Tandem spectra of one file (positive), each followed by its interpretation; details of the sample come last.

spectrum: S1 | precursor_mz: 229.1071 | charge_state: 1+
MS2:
83.0492[18%] = C5H7O+ (loss of C6H10O4);89.0599[18%] = C4H9O2+ (loss of C7H8O3);
93.0700[20%] = C7H9+ (loss of C4H8O5);95.0856[37%] = C7H11+ (loss of C4H6O5);
105.0699[31%] = C8H9+ (loss of C3H8O5);107.0856[30%] = C8H11+ (loss of C3H6O5);
109.0648[47%] = C7H9O+ (loss of C4H8O4);109.1014[17%] = C8H13+ (loss of C3H4O5);
111.0442[20%] = C6H7O2+ (loss of C5H10O3);113.0597[22%] = C6H9O2+ (loss of C5H8O3);
119.0856[18%] = C9H11+ (loss of C2H6O5);123.0805[65%] = C8H11O+ (loss of C3H6O4);
133.0648[21%] = C9H9O+ (loss of C2H8O4);137.0599[34%] = C8H9O2+ (loss of C3H8O3);
141.0548[21%] = C7H9O3+ (loss of C4H8O2);141.0911[32%] = C8H13O2+ (loss of C3H4O3);
151.0755[85%] = C9H11O2+ (loss of C2H6O3);155.0705[31%] = C8H11O3+ (loss of C3H6O2);
165.0912[63%] = C10H13O2+ (loss of CH2O2 + H2O);169.0496[26%] = C8H9O4+ (loss of C3H8O);
169.0860[100%] = C9H13O3+ (loss of C2H4O2);179.0704[62%] = C10H11O3+ (loss of CH6O2);
183.1019[64%] = C10H15O3+ (loss of CH2O2);193.0862[33%] = C11H13O3+ (loss of 2 H2O);
197.0811[38%] = C10H13O4+ (loss of CH4O);201.0916[21%];
211.0966[62%] = C11H15O4+ (loss of H2O);229.1074[32%] = C11H17O5+ precursor
Result: Likely formula C11H16O5 ([M+H]+, ion C11H17O5+). Eluted at 646 s.

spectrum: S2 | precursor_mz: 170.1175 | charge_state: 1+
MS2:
55.0545[12%] = C4H7+ (loss of C5H9NO2);57.0702[4%] = C4H9+ (loss of C5H7NO2);
67.0544[9%] = C5H7+ (loss of C4H9NO2);69.0336[5%] = C4H5O+ (loss of C5H11NO);
69.0700[3%];79.0543[13%] = C6H7+ (loss of C3H9NO2);
81.0699[8%] = C6H9+ (loss of C3H7NO2);82.0733[4%];
83.0856[34%] = C6H11+ (loss of C3H5NO2);86.0600[7%] = C4H8NO+ (loss of C5H8O);
93.0700[10%] = C7H9+ (loss of C2H7NO2);97.1013[58%] = C7H13+ (loss of C2H3NO2);
100.0757[4%] = C5H10NO+ (loss of C4H6O);100.1121[7%] = C6H14N+ (loss of C3H2O2);
107.0856[55%] = C8H11+ (loss of CH5NO2);108.0889[4%];
109.0648[6%] = C7H9O+ (loss of C2H7NO);109.1012[7%] = C8H13+ (loss of CH3NO2);
110.0682[16%];111.0805[3%] = C7H11O+ (loss of C2H5NO);
124.0839[6%];124.1122[35%] = C8H14N+ (loss of CH2O2);
125.0962[76%] = C8H13O+ (loss of CH3NO);135.0805[34%] = C9H11O+ (loss of H2O + NH3);
142.1228[38%] = C8H16NO+ (loss of CO);152.1071[12%] = C9H14NO+ (loss of H2O);
153.0911[23%] = C9H13O2+ (loss of NH3);170.1176[100%] = C9H16NO2+ precursor
Result: Composition C9H16NO2+; not identified further. Eluted at 659 s.
Chance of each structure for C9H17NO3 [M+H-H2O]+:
  9-amino-9-oxononanoic acid, NC(=O)CCCCCCCC(=O)O, p=0.10
  not listed, p=0.90

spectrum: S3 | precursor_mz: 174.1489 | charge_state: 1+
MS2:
55.0546[5%] = C4H7+ (loss of C5H13NO2);57.0702[4%] = C4H9+ (loss of C5H11NO2);
67.0544[6%] = C5H7+ (loss of C4H13NO2);69.0700[27%] = C5H9+ (loss of C4H11NO2);
71.0856[2%] = C5H11+ (loss of C4H9NO2);79.0544[5%] = C6H7+ (loss of C3H13NO2);
81.0700[20%] = C6H9+ (loss of C3H11NO2);83.0492[6%] = C5H7O+ (loss of C4H13NO);
86.0601[5%] = C4H8NO+ (loss of C5H12O);93.0700[16%] = C7H9+ (loss of C2H11NO2);
95.0856[13%] = C7H11+ (loss of C2H9NO2);97.0649[15%] = C6H9O+ (loss of C3H11NO);
97.1013[30%] = C7H13+ (loss of C2H7NO2);100.0757[9%] = C5H10NO+ (loss of C4H10O);
110.1045[2%];111.1169[14%] = C8H15+ (loss of CH5NO2);
114.0633[2%];114.0915[4%] = C6H12NO+ (loss of C3H8O);
114.1278[4%] = C7H16N+ (loss of C2H4O2);121.1013[48%] = C9H13+ (loss of 2 H2O + NH3);
128.0788[2%];139.0755[3%];
139.1119[100%] = C9H15O+ (loss of H2O + NH3);146.0601[4%];
156.1385[31%] = C9H18NO+ (loss of H2O);157.0859[3%];
157.1224[9%] = C9H17O2+ (loss of NH3);174.1491[9%] = C9H20NO2+ precursor
Result: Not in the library, but it fragments like Allyl hexanoate (C=CCOC(=O)CCCCC) offset by +17.0265 = +H3N. That gives C9H20NO2+. Most simply ammonia added, most simply the ammonium adduct of the same compound, position undetermined. The link is tentative. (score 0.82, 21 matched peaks). Eluted at 675 s.

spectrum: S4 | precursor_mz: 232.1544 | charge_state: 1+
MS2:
69.0336[1%];69.0700[12%] = C5H9+ (loss of C6H13NO4);
79.0543[1%];87.0441[5%] = C4H7O2+ (loss of C7H15NO2);
90.0550[2%];96.0808[5%] = C6H10N+ (loss of C5H12O4);
97.0649[5%] = C6H9O+ (loss of C5H13NO3);114.0914[100%] = C6H12NO+ (loss of C5H10O3);
129.0910[20%] = C7H13O2+ (loss of C4H9NO2);146.1176[69%] = C7H16NO2+ (loss of C4H6O2);
155.0703[2%];200.1282[23%] = C10H18NO3+ (loss of CH4O);
214.1235[2%];214.1438[40%] = C11H20NO3+ (loss of H2O);
215.0914[2%];232.1546[50%] = C11H22NO4+ precursor
Result: Composition C11H22NO4+; not identified further. Class: Fatty Acyls. Eluted at 656 s.

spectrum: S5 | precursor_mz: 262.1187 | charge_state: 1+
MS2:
69.0700[2%] = C5H9+ (loss of C8H7N3O3);86.0965[3%] = C5H12N+ (loss of C8H4N2O3);
117.0548[1%];124.0840[1%];
148.0509[1%] = C7H6N3O+ (loss of C6H10O2);149.0347[3%] = C7H5N2O2+ (loss of C6H11NO);
167.0706[1%];173.1077[2%] = C11H13N2+ (loss of C2H3NO3);
174.0662[1%] = C9H8N3O+ (loss of C4H8O2);185.0810[1%];
191.0694[1%];198.1204[1%];
199.0866[1%] = C12H11N2O+ (loss of CH5NO2);199.0968[1%];
202.0611[6%] = C10H8N3O2+ (loss of C3H8O);202.0863[1%];
213.0760[1%];216.1025[1%];
216.1135[3%] = C12H14N3O+ (loss of CH2O2);217.0974[26%] = C12H13N2O2+ (loss of CH3NO);
220.0718[15%] = C10H10N3O3+ (loss of C3H6);227.0919[1%];
234.1240[13%] = C12H16N3O2+ (loss of CO);244.1082[1%] = C13H14N3O2+ (loss of H2O);
244.1328[1%];245.1022[1%];
248.0559[1%];262.1191[100%] = C13H16N3O3+ precursor
Result: C13H15N3O3, seen as [M+H]+. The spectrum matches Imazapyr, CC(C)C1(C)N=C(c2ncccc2C(=O)O)NC1=O (MSI level 2). Isomers are not excluded. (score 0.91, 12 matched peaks). Eluted at 660 s.

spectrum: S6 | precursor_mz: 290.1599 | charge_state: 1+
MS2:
101.0598[14%] = C5H9O2+ (loss of C8H15NO4);109.0649[13%] = C7H9O+ (loss of C6H15NO5);
111.0441[9%] = C6H7O2+ (loss of C7H17NO4);121.1013[6%] = C9H13+ (loss of C4H11NO6);
123.0807[4%] = C8H11O+ (loss of C5H13NO5);123.1170[3%];
127.0754[26%] = C7H11O2+ (loss of C6H13NO4);139.1118[15%] = C9H15O+ (loss of C4H9NO5);
149.0962[2%];157.1225[6%] = C9H17O2+ (loss of C4H7NO4);
167.1068[17%] = C10H15O2+ (loss of C3H9NO4);169.0860[100%] = C9H13O3+ (loss of C4H11NO3);
181.1225[4%];185.1174[16%] = C10H17O3+ (loss of C3H7NO3);
191.1068[3%];195.1016[2%];
209.1173[5%] = C12H17O3+ (loss of CH7NO3);219.1015[3%];
227.1279[39%] = C12H19O4+ (loss of CH5NO2);230.0816[3%];
237.1124[7%] = C13H17O4+ (loss of 2 H2O + NH3);244.0962[4%];
255.1229[12%] = C13H19O5+ (loss of H2O + NH3);272.0913[4%];
272.1282[4%];273.0962[2%];
273.1337[28%] = C13H21O6+ (loss of NH3);290.1590[16%] = C13H24NO6+ precursor
Result: Likely formula C13H20O6 ([M+NH4]+, ion C13H24NO6+). Eluted at 676 s.
Chance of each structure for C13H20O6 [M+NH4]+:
  6,8-dioxotridecanedioic acid, O=C(O)CCCCC(=O)CC(=O)CCCCC(=O)O, p=0.05
  CCC1CC(=O)OC(C)CC(=O)OC(C)CC(=O)O1, p=0.03
  CC(C)(CC(=O)CC(=O)CC(C)(C)C(=O)O)C(=O)O (in silico), p=0.03
  not listed, p=0.89

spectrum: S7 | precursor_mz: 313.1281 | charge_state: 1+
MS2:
147.0805[29%] = C10H11O+ (loss of C5H10O6);161.0963[34%] = C11H13O+ (loss of C4H8O6);
163.0754[35%] = C10H11O2+ (loss of C5H10O5);165.0911[27%] = C10H13O2+ (loss of C5H8O5);
175.0755[38%] = C11H11O2+ (loss of C4H10O5);177.0913[36%] = C11H13O2+ (loss of C4H8O5);
179.0703[29%] = C10H11O3+ (loss of C5H10O4);189.0913[51%] = C12H13O2+ (loss of C3H8O5);
203.0704[36%] = C12H11O3+ (loss of C3H10O4);203.1069[38%] = C13H15O2+ (loss of C2H6O5);
207.1015[37%] = C12H15O3+ (loss of C3H6O4);217.0865[45%] = C13H13O3+ (loss of C2H8O4);
221.0811[39%] = C12H13O4+ (loss of C3H8O3);221.0925[45%];
221.1178[39%] = C13H17O3+ (loss of C2H4O4);231.1019[62%] = C14H15O3+ (loss of CH6O4);
235.0609[29%] = C12H11O5+ (loss of C3H10O2);235.0965[57%] = C13H15O4+ (loss of C2H6O3);
249.0758[32%] = C13H13O5+ (loss of C2H8O2);249.1124[86%] = C14H17O4+ (loss of CH2O2 + H2O);
263.0916[33%] = C14H15O5+ (loss of CH6O2);267.0867[35%] = C13H15O6+ (loss of C2H6O);
267.1231[65%] = C14H19O5+ (loss of CH2O2);277.1072[76%] = C15H17O5+ (loss of 2 H2O);
295.0811[36%];295.0999[39%];
295.1183[100%] = C15H19O6+ (loss of H2O);313.1270[45%] = C15H21O7+ precursor
Result: Likely formula C15H20O7 ([M+H]+, ion C15H21O7+). Eluted at 664 s.

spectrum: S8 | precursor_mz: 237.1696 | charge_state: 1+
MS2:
59.0494[100%] = C3H7O+ (loss of C8H18O4);103.0755[58%] = C5H11O2+ (loss of C6H14O3);
105.0701[6%] = C8H9+ (loss of C3H16O5);107.0857[5%] = C8H11+ (loss of C3H14O5);
117.0911[14%] = C6H13O2+ (loss of C5H12O3);121.1013[5%] = C9H13+ (loss of C2H12O5);
124.0758[14%];131.0860[6%];
135.0808[6%] = C9H11O+ (loss of C2H14O4);145.1012[8%];
147.0807[6%];149.0599[8%];
149.0963[12%] = C10H13O+ (loss of CH12O4);159.0804[6%];
161.1175[6%] = C8H17O3+ (loss of C3H8O2);163.0754[11%];
163.1119[6%];173.0962[9%];
177.0184[6%];177.0548[12%];
177.0912[16%];191.0704[12%];
191.1069[26%];195.1022[7%];
219.0652[8%];219.1017[19%];
219.1132[7%];237.1723[10%] = C11H25O5+ precursor
Result: Likely formula C11H24O5 ([M+H]+, ion C11H25O5+). Eluted at 660 s.

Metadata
Listed for the study as a whole: Synechococcus, environmental samples
Mass spectrometer: Q Exactive HF
Preparation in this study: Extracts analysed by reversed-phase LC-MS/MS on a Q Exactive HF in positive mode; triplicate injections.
Sample metadata: material: marine dissolved organic matter; method: positive mode LC-MS/MS, Q Exactive HF
Study: DOM Interlab-LCMS 2021 - Lab24
MassIVE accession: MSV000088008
